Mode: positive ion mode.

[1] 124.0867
HIGH (above 50% of base peak): m/z 124.087 [C6H10N3+ (precursor)]
LOW (below 15%): m/z 54.034 [C3H4N+ (C3H6N2 lost)] / 56.050 [C3H6N+ (C3H4N2 lost)] / 68.049 [C4H6N+ (C2H4N2 lost)] / 79.924 / 80.049 [C5H6N+ (CH4N2 lost)] / 81.044 [C4H5N2+ (C2H5N lost)] / 82.052 / 83.060 [C4H7N2+ (C2H3N lost)] / 95.060 [C5H7N2+ (CH3N lost)] / 96.068 / 97.075 [C5H9N2+ (HCN lost)] / 107.060 [C6H7N2+ (NH3 lost)]
Identity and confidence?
Composition C6H10N3+; not identified further. (p = 1.00). Observed at 508 s.

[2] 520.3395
HIGH (above 50% of base peak): m/z 104.107 [C5H14NO+] / 184.073 [C5H15NO4P+] / 520.339 [C26H51NO7P+ (precursor)]
MID (15-50%): m/z 86.096 [C5H12N+] / 125.000 [C2H6O4P+]
LOW (below 15%): m/z 60.081 [C3H10N+]
What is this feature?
LPC 18:2, C26H50NO7P, [M+H]+; lysophosphatidylcholine by its class-specific fragments. Observed at 439 s.

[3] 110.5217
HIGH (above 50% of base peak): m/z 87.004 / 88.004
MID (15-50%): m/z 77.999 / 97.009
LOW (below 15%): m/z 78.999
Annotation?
No annotation. Observed at 441 s.

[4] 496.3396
HIGH (above 50% of base peak): m/z 104.107 [C5H14NO+] / 184.073 [C5H15NO4P+] / 496.339 [C24H51NO7P+ (precursor)]
MID (15-50%): m/z 60.081 [C3H10N+] / 86.096 [C5H12N+] / 124.999 [C2H6O4P+]
LOW (below 15%): m/z 71.073
Which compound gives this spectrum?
[M+H]+ of LPC 16:0, C24H50NO7P (rule-based lipid annotation). Branching and the place of the chain on the backbone are not determined. Observed at 453 s.

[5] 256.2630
HIGH (above 50% of base peak): m/z 256.263 [C16H34NO+ (precursor)]
LOW (below 15%): m/z 57.070 [C4H9+ (C12H25NO lost)] / 62.919 / 65.968 / 88.075 [C4H10NO+ (C12H24 lost)] / 102.091 [C5H12NO+ (C11H22 lost)] / 110.114
Annotation?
Likely formula C16H33NO ([M+H]+, ion C16H34NO+). (p = 0.91). Observed at 462 s.
Chance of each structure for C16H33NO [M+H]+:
4-Dodecylmorpholine, CCCCCCCCCCCCN1CCOCC1, p=0.26
Palmitamide, CCCCCCCCCCCCCCCC(N)=O, p=0.09
other, p=0.65

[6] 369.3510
HIGH (above 50% of base peak): m/z 369.350 [C27H45+ (precursor)]
MID (15-50%): m/z 67.054 [C5H7+] / 81.070 [C6H9+] / 95.085 [C7H11+] / 97.101 [C7H13+] / 109.101 [C8H13+] / 119.085 [C9H11+] / 135.117 [C10H15+] / 147.117 [C11H15+] / 161.132 [C12H17+]
LOW (below 15%): m/z 55.055 [C4H7+] / 57.070 [C4H9+] / 69.070 [C5H9+] / 79.054 [C6H7+] / 83.085 [C6H11+] / 91.054 [C7H7+] / 93.070 [C7H9+] / 105.070 [C8H9+] / 107.085 [C8H11+] / 111.116 [C8H15+] / 121.101 [C9H13+] / 123.117 [C9H15+] / 133.101 [C10H13+] / 149.132 [C11H17+] / 175.148 [C13H19+ (C14H26 lost)] / 243.211 [C18H27+ (C9H18 lost)] / 259.242 [C19H31+ (C8H14 lost)] / 327.077
Best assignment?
Composition C27H45+; not identified further. (p = 1.00). Observed at 476 s.

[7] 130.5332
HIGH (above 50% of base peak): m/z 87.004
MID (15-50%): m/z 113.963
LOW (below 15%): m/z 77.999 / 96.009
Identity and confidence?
No confident match or formula. Observed at 442 s.

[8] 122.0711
HIGH (above 50% of base peak): m/z 122.071 [C6H8N3+ (precursor)]
MID (15-50%): m/z 81.045 [C4H5N2+ (C2H3N lost)]
LOW (below 15%): m/z 54.034 [C3H4N+ (C3H4N2 lost)] / 55.942 / 56.050 [C3H6N+ (C3H2N2 lost)] / 57.034 / 59.033 / 68.049 [C4H6N+ (C2H2N2 lost)] / 75.105 / 82.048 / 82.052 / 95.060 [C5H7N2+ (HCN lost)] / 104.070 / 105.070
Annotation?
Composition C6H8N3+; not identified further. (p = 1.00). Observed at 514 s.

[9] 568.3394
HIGH (above 50% of base peak): m/z 86.096 [C5H12N+] / 184.073 [C5H15NO4P+] / 568.338 [C30H51NO7P+ (precursor)]
MID (15-50%): m/z 60.081 [C3H10N+] / 104.107 [C5H14NO+] / 125.000 [C2H6O4P+]
LOW (below 15%): m/z 193.780 / 476.972
What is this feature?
Lipid: LPC 22:6 (C30H50NO7P, [M+H]+). Observed at 437 s.

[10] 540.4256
HIGH (above 50% of base peak): m/z 540.425 [C31H58NO6+ (precursor)]
MID (15-50%): m/z 81.070 [C6H9+] / 102.091 [C5H12NO+] / 123.116 [C9H15+] / 283.262 [C18H35O2+] / 340.320 [C21H42NO2+]
LOW (below 15%): m/z 57.070 [C4H9+] / 62.060 [C2H8NO+] / 67.054 [C5H7+] / 71.085 [C5H11+] / 84.081 [C5H10N+] / 85.101 [C6H13+] / 95.085 [C7H11+] / 128.106 [C7H14NO+] / 243.065 / 290.228
Identity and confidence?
Composition C31H58NO6+; not identified further. (p = 0.97). Observed at 457 s.

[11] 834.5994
HIGH (above 50% of base peak): m/z 184.072 [C5H15NO4P+]
MID (15-50%): m/z 86.096 [C5H12N+] / 125.000 [C2H6O4P+] / 834.594 [C48H85NO8P+ (precursor)]
LOW (below 15%): m/z 98.984 [H4O4P+] / 242.928 / 387.720 / 626.975 / 652.124 / 772.032
Which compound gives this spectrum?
[M+H]+ of PC 40:6, C48H84NO8P (rule-based lipid annotation). Observed at 495 s.

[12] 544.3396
HIGH (above 50% of base peak): m/z 86.096 [C5H12N+] / 184.073 [C5H15NO4P+] / 544.338 [C28H51NO7P+ (precursor)]
MID (15-50%): m/z 104.107 [C5H14NO+] / 125.000 [C2H6O4P+]
LOW (below 15%): m/z 60.081 [C3H10N+] / 71.073 / 118.897 / 153.082 / 158.974 / 162.978 [C4H4O5P+] / 255.188 / 267.240 / 389.942 / 397.657 / 460.900
Best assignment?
lysophosphatidylcholine; LPC 20:4; C28H50NO7P; [M+H]+. Observed at 440 s.

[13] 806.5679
HIGH (above 50% of base peak): m/z 86.096 [C5H12N+] / 184.073 [C5H15NO4P+] / 806.567 [C46H81NO8P+ (precursor)]
MID (15-50%): m/z 125.000 [C2H6O4P+]
LOW (below 15%): m/z 60.081 [C3H10N+] / 82.076 / 98.983 [H4O4P+] / 104.106 [C5H14NO+] / 109.901 / 357.294 / 465.082 / 768.113
Which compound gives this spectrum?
Level 3: PC 38:6 | C46H80NO8P | [M+H]+. Observed at 493 s.

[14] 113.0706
HIGH (above 50% of base peak): m/z 83.060 [C4H7N2+ (CH2O lost)]
MID (15-50%): m/z 54.034 [C3H4N+ (C2H5NO lost)] / 90.000
LOW (below 15%): m/z 99.006 / 113.070 [C5H9N2O+ (precursor)]
Annotation?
Composition C5H9N2O+; not identified further. (p = 1.00). Observed at 502 s.
Chance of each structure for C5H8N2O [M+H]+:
2H-pyrimidin-1-ylmethanol, OCN1C=CC=NC1, p=0.24
N#CCCN1COC1 (in silico), p=0.03
other, p=0.73

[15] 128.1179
HIGH (above 50% of base peak): m/z 70.065 [C4H8N+ (C2H6N2 lost)] / 111.091 [C6H11N2+ (NH3 lost)]
MID (15-50%): m/z 55.054 [C4H7+ (C2H7N3 lost)] / 83.085 / 85.076 [C4H9N2+ (C2H5N lost)]
LOW (below 15%): m/z 57.070 [C4H9+ (C2H5N3 lost)] / 58.065 [C3H8N+ (C3H6N2 lost)] / 59.060 [C2H7N2+ (C4H7N lost)] / 59.927 / 68.094 / 82.065 [C5H8N+ (CH6N2 lost)] / 83.060 [C4H7N2+ (C2H7N lost)] / 85.006 / 86.059 / 100.075 / 128.118 [C6H14N3+ (precursor)]
Best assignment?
Likely formula C6H13N3 ([M+H]+, ion C6H14N3+). (p = 0.89). Observed at 503 s.
Chance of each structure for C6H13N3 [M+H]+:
2-(2-methyl-4,5-dihydroimidazol-1-yl)ethanamine, CC1=NCCN1CCN, p=0.23
(2-methyl-1,4,5,6-tetrahydropyrimidin-6-yl)methanamine, CC1=NCCC(CN)N1, p=0.06
2,6-dimethyl-1,4,5,6-tetrahydropyrimidin-4-amine, CC1=NC(N)CC(C)N1, p=0.04
other, p=0.67

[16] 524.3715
HIGH (above 50% of base peak): m/z 104.107 [C5H14NO+] / 184.073 [C5H15NO4P+] / 524.370 [C26H55NO7P+ (precursor)]
MID (15-50%): m/z 60.081 [C3H10N+] / 86.096 [C5H12N+] / 124.999 [C2H6O4P+]
LOW (below 15%): m/z 57.070 [C4H9+]
What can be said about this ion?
LPC 18:0, C26H54NO7P, [M+H]+; lysophosphatidylcholine by its class-specific fragments. Observed at 489 s.

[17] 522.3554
HIGH (above 50% of base peak): m/z 86.096 [C5H12N+] / 104.107 [C5H14NO+] / 184.073 [C5H15NO4P+] / 522.355 [C26H53NO7P+ (precursor)]
MID (15-50%): m/z 125.000 [C2H6O4P+]
LOW (below 15%): m/z 58.924 / 60.081 [C3H10N+] / 111.894 / 201.053 / 207.139 / 217.231 / 332.280 / 343.783 / 405.330 / 432.848
What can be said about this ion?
lysophosphatidylcholine; LPC 18:1; C26H52NO7P; [M+H]+. Observed at 462 s.

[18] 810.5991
HIGH (above 50% of base peak): m/z 184.073 [C5H15NO4P+]
MID (15-50%): m/z 86.096 [C5H12N+] / 125.000 [C2H6O4P+] / 810.598 [C46H85NO8P+ (precursor)]
LOW (below 15%): m/z 60.081 [C3H10N+] / 104.107 [C5H14NO+]
Identity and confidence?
Lipid: PC 38:4 (C46H84NO8P, [M+H]+). Only the total of carbons and double bonds is known. Observed at 470 s.

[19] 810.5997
HIGH (above 50% of base peak): m/z 184.073 [C5H15NO4P+]
MID (15-50%): m/z 86.096 [C5H12N+] / 125.000 [C2H6O4P+] / 810.602 [C46H85NO8P+ (precursor)]
LOW (below 15%): m/z 60.081 [C3H10N+] / 134.054 / 151.928 / 383.465 / 481.771
Annotation?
Fragments are those of a phosphatidylcholine. Mass fits PC 38:4, C46H84NO8P, as [M+H]+. Observed at 438 s.

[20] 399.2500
HIGH (above 50% of base peak): m/z 57.070 [C4H9+] / 299.161 [C12H28O6P+ (C6H12O lost)] / 399.250 [C18H40O7P+ (precursor)]
MID (15-50%): m/z 55.054 [C4H7+] / 83.085 [C6H11+] / 101.096 [C6H13O+] / 199.072 [C6H16O5P+]
LOW (below 15%): m/z 98.984 [H4O4P+] / 111.044 / 129.054 / 143.010 [C2H8O5P+] / 255.194 / 299.194
Which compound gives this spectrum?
Tri(butoxyethyl)phosphate, C18H39O7P, [M+H]+, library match (level 2). SMILES CCCCOCCOP(=O)(OCCOCCCC)OCCOCCCC. Observed at 456 s.

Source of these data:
Acquired on: Q Exactive
Sample metadata: run type: blank
Title: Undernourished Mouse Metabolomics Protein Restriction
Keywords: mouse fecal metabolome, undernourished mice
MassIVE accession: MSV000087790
